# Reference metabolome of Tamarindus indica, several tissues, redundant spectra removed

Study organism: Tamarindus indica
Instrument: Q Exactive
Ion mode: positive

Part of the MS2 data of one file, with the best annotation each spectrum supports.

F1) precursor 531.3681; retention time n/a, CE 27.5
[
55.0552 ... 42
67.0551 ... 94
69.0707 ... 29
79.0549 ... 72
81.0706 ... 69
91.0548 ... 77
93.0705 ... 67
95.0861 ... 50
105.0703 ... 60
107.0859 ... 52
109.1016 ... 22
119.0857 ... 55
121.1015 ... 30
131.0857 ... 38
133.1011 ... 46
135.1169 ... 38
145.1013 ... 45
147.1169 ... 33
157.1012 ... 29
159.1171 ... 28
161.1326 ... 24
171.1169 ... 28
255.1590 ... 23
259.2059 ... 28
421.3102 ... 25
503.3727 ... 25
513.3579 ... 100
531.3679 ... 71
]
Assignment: Peaks explained: 513.3579 C32H49O5+, 93.0705 C7H9+, 91.0548 C7H7+, 81.0706 C6H9+, 79.0549 C6H7+, 67.0551 C5H7+. The ion is C32H51O6+. (p = 0.96)

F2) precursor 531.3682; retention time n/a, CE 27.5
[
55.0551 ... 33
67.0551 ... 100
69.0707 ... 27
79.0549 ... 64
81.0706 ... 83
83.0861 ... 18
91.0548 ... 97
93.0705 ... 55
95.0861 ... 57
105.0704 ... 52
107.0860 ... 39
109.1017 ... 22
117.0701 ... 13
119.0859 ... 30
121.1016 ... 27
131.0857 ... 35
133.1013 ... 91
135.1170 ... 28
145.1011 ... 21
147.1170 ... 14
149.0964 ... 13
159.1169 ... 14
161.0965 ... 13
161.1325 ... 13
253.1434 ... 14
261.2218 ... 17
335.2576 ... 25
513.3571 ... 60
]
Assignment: Assigned ions: 513.3571 C32H49O5+, 133.1013 C10H13+, 91.0548 C7H7+, 81.0706 C6H9+, 79.0549 C6H7+, 67.0551 C5H7+. The ion is C32H51O6+. (p = 0.98)

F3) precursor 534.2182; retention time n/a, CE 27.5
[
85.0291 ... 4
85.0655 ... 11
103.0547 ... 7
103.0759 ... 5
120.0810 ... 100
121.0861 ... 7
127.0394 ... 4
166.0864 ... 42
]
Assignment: Fragment formulas: 166.0864 C9H12NO2+, 103.0759 C5H11O2+, 103.0547 C8H7+, 85.0655 C5H9O+. Formula only (level 4): ion C23H36NO13+; adduct uncertain.
